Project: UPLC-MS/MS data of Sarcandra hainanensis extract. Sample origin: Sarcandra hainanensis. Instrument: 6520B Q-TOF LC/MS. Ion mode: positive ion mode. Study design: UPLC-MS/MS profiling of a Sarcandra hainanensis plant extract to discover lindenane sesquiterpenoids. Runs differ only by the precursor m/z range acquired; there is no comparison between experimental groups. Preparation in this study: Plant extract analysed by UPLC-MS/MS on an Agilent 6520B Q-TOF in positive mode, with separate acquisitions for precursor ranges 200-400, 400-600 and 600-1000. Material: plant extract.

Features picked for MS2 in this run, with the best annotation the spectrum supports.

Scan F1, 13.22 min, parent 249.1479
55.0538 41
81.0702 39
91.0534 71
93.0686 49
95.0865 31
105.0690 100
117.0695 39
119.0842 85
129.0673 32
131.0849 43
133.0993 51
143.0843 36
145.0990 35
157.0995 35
Ion C15H21O3+, likely [M+H]+ of C15H20O3; structure open. Likely class: Prenol lipids. (p = 0.92).
Peak formulas, by exact mass: 157.0995 C12H13+; 143.0843 C11H11+; 119.0842 C9H11+; 117.0695 C9H9+; 105.0690 C8H9+; 95.0865 C7H11+; 93.0686 C7H9+; 91.0534 C7H7+; 81.0702 C6H9+; 55.0538 C4H7+

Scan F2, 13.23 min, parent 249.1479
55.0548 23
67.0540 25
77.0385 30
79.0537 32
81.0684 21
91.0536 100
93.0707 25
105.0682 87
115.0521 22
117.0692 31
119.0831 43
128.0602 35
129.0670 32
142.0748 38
Ion C15H21O3+, likely [M+H]+ of C15H20O3; structure open. Likely class: Prenol lipids. (p = 0.96).
Peak formulas, by exact mass: 117.0692 C9H9+; 115.0521 C9H7+; 105.0682 C8H9+; 93.0707 C7H9+; 91.0536 C7H7+; 81.0684 C6H9+; 79.0537 C6H7+; 77.0385 C6H5+; 67.0540 C5H7+; 55.0548 C4H7+

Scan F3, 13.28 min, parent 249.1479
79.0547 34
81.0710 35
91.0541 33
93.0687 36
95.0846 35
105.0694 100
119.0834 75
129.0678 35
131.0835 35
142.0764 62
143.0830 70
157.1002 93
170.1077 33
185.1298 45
Ion C15H21O3+, likely [M+H]+ of C15H20O3; structure open. Likely class: Prenol lipids. (p = 0.94).
Peak formulas, by exact mass: 185.1298 C14H17+; 157.1002 C12H13+; 119.0834 C9H11+; 105.0694 C8H9+; 95.0846 C7H11+; 93.0687 C7H9+; 91.0541 C7H7+; 81.0710 C6H9+; 79.0547 C6H7+

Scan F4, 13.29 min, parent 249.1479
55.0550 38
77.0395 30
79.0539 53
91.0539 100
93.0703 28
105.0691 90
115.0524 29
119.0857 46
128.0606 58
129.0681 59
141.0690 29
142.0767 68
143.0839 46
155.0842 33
Ion C15H21O3+, likely [M+H]+ of C15H20O3; structure open. (p = 0.96).
Peak formulas, by exact mass: 155.0842 C12H11+; 143.0839 C11H11+; 119.0857 C9H11+; 115.0524 C9H7+; 105.0691 C8H9+; 93.0703 C7H9+; 91.0539 C7H7+; 79.0539 C6H7+; 77.0395 C6H5+; 55.0550 C4H7+

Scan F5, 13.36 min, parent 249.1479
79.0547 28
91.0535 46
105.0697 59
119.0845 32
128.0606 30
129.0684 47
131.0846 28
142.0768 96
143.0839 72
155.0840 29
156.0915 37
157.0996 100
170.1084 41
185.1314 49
Composition C15H21O3+; not identified further. Likely class: Prenol lipids. (p = 1.00).
Peak formulas, by exact mass: 185.1314 C14H17+; 157.0996 C12H13+; 155.0840 C12H11+; 143.0839 C11H11+; 119.0845 C9H11+; 105.0697 C8H9+; 91.0535 C7H7+; 79.0547 C6H7+

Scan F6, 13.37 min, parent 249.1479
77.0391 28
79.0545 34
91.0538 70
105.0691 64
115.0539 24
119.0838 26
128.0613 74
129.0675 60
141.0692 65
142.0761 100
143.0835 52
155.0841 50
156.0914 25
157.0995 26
Ion C15H21O3+, likely [M+H]+ of C15H20O3; structure open. Likely class: Prenol lipids. (p = 0.95).
Peak formulas, by exact mass: 157.0995 C12H13+; 155.0841 C12H11+; 143.0835 C11H11+; 119.0838 C9H11+; 115.0539 C9H7+; 105.0691 C8H9+; 91.0538 C7H7+; 79.0545 C6H7+; 77.0391 C6H5+

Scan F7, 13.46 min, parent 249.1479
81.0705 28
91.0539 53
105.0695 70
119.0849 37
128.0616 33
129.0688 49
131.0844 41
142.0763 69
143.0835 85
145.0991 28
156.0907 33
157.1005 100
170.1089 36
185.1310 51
Ion C15H21O3+, likely [M+H]+ of C15H20O3; structure open. Likely class: Prenol lipids. (p = 0.94).
Peak formulas, by exact mass: 185.1310 C14H17+; 157.1005 C12H13+; 143.0835 C11H11+; 119.0849 C9H11+; 105.0695 C8H9+; 91.0539 C7H7+; 81.0705 C6H9+

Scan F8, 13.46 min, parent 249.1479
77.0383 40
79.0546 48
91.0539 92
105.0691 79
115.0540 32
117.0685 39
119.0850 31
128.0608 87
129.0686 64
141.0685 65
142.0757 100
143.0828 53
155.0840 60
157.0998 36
Ion C15H21O3+, likely [M+H]+ of C15H20O3; structure open. Likely class: Prenol lipids. (p = 0.95).
Peak formulas, by exact mass: 157.0998 C12H13+; 155.0840 C12H11+; 119.0850 C9H11+; 117.0685 C9H9+; 115.0540 C9H7+; 105.0691 C8H9+; 91.0539 C7H7+; 79.0546 C6H7+; 77.0383 C6H5+

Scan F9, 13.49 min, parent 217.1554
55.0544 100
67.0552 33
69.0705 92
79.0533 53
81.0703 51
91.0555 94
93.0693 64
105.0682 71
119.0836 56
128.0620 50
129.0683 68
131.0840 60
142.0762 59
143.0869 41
Composition C15H21O+; not identified further. (p = 1.00).
Peak formulas, by exact mass: 119.0836 C9H11+; 105.0682 C8H9+; 93.0693 C7H9+; 81.0703 C6H9+; 79.0533 C6H7+; 69.0705 C5H9+; 67.0552 C5H7+; 55.0544 C4H7+

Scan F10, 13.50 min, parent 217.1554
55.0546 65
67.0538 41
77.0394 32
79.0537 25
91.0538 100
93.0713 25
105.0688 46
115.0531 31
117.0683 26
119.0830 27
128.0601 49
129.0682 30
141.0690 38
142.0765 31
Composition C15H21O+; not identified further. (p = 1.00).
Peak formulas, by exact mass: 117.0683 C9H9+; 115.0531 C9H7+; 105.0688 C8H9+; 91.0538 C7H7+; 79.0537 C6H7+; 77.0394 C6H5+; 67.0538 C5H7+; 55.0546 C4H7+

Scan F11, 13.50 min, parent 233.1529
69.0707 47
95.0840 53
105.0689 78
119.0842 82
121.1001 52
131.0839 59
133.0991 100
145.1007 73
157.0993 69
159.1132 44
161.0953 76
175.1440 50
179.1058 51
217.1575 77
Composition C15H21O2+; not identified further. (p = 1.00).
Peak formulas, by exact mass: 179.1058 C11H15O2+; 161.0953 C11H13O+; 157.0993 C12H13+; 119.0842 C9H11+; 105.0689 C8H9+; 95.0840 C7H11+; 69.0707 C5H9+

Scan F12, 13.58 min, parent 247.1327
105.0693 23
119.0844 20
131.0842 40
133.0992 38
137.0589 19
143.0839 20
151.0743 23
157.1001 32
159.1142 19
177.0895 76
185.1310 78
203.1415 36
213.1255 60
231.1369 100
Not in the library, but it fragments like parthenolide (C=C1C(=O)OC2C1CCC(C)=CCCC1(C)OC21) offset by -2.0157 = -H2. Ion C15H19O3+, neutral C15H18O3. Treat the relationship as a lead only.
Peak formulas, by exact mass: 203.1415 C14H19O+; 185.1310 C14H17+; 157.1001 C12H13+; 151.0743 C9H11O2+; 143.0839 C11H11+; 137.0589 C8H9O2+; 119.0844 C9H11+; 105.0693 C8H9+

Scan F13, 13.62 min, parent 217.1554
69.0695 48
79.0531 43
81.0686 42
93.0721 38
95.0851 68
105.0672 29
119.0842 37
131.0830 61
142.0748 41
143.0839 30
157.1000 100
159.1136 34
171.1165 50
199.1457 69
Composition C15H21O+; not identified further. (p = 1.00).
Peak formulas, by exact mass: 199.1457 C15H19+; 171.1165 C13H15+; 157.1000 C12H13+; 143.0839 C11H11+; 119.0842 C9H11+; 95.0851 C7H11+; 81.0686 C6H9+; 79.0531 C6H7+; 69.0695 C5H9+

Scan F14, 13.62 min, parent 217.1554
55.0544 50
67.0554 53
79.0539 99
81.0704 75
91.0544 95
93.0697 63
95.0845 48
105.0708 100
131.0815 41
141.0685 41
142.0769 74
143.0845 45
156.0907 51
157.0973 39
Composition C15H21O+; not identified further. (p = 1.00).
Peak formulas, by exact mass: 143.0845 C11H11+; 105.0708 C8H9+; 95.0845 C7H11+; 93.0697 C7H9+; 91.0544 C7H7+; 81.0704 C6H9+; 79.0539 C6H7+; 67.0554 C5H7+; 55.0544 C4H7+

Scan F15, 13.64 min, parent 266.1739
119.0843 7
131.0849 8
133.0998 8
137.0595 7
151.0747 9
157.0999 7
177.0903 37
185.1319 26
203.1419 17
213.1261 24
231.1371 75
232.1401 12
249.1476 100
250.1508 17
Ion C15H24NO3+, likely [M+NH4]+ of C15H20O3; structure open. Likely class: Prenol lipids. (p = 0.94).
Peak formulas, by exact mass: 249.1476 C15H21O3+; 231.1371 C15H19O2+; 213.1261 C15H17O+; 203.1419 C14H19O+; 185.1319 C14H17+; 177.0903 C11H13O2+; 157.0999 C12H13+; 151.0747 C9H11O2+; 137.0595 C8H9O2+; 119.0843 C9H11+

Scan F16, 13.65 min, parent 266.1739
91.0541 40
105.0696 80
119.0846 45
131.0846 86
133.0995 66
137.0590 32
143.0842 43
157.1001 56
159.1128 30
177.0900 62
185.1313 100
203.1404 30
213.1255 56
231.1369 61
Ion C15H24NO3+, likely [M+NH4]+ of C15H20O3; structure open. (p = 1.00).
Peak formulas, by exact mass: 231.1369 C15H19O2+; 213.1255 C15H17O+; 203.1404 C14H19O+; 185.1313 C14H17+; 177.0900 C11H13O2+; 157.1001 C12H13+; 143.0842 C11H11+; 137.0590 C8H9O2+; 119.0846 C9H11+; 105.0696 C8H9+; 91.0541 C7H7+
Candidates for C15H20O3 [M+NH4]+, with the chance of each: parthenolide, C=C1C(=O)OC2C1CCC(C)=CCCC1(C)OC21 0.48; something else 0.52

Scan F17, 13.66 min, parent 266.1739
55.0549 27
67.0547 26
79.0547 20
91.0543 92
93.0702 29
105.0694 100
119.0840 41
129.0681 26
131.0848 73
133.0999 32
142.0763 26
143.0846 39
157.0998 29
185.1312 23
Ion C15H24NO3+, likely [M+NH4]+ of C15H20O3; structure open. Likely class: Prenol lipids. (p = 0.98).
Peak formulas, by exact mass: 185.1312 C14H17+; 157.0998 C12H13+; 143.0846 C11H11+; 119.0840 C9H11+; 105.0694 C8H9+; 93.0702 C7H9+; 91.0543 C7H7+; 79.0547 C6H7+; 67.0547 C5H7+; 55.0549 C4H7+

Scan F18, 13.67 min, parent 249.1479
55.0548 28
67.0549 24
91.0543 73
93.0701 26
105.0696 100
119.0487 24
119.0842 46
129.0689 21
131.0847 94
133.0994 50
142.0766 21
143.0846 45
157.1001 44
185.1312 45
Composition C15H21O3+; not identified further. Likely class: Prenol lipids. (p = 1.00) May be an in-source fragment of F15.
Peak formulas, by exact mass: 185.1312 C14H17+; 157.1001 C12H13+; 143.0846 C11H11+; 119.0842 C9H11+; 119.0487 C8H7O+; 105.0696 C8H9+; 93.0701 C7H9+; 91.0543 C7H7+; 67.0549 C5H7+; 55.0548 C4H7+

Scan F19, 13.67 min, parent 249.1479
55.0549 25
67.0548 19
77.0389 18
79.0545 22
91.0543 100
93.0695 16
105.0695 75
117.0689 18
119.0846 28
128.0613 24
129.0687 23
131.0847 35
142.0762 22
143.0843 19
Composition C15H21O3+; not identified further. (p = 1.00).
Peak formulas, by exact mass: 143.0843 C11H11+; 119.0846 C9H11+; 117.0689 C9H9+; 105.0695 C8H9+; 93.0695 C7H9+; 91.0543 C7H7+; 79.0545 C6H7+; 77.0389 C6H5+; 67.0548 C5H7+; 55.0549 C4H7+

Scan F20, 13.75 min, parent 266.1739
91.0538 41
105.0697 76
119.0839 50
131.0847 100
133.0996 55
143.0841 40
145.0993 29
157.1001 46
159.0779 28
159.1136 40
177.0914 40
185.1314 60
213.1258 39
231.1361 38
Ion C15H24NO3+, likely [M+NH4]+ of C15H20O3; structure open. Likely class: Prenol lipids. (p = 0.94).
Peak formulas, by exact mass: 231.1361 C15H19O2+; 213.1258 C15H17O+; 185.1314 C14H17+; 177.0914 C11H13O2+; 157.1001 C12H13+; 143.0841 C11H11+; 119.0839 C9H11+; 105.0697 C8H9+; 91.0538 C7H7+
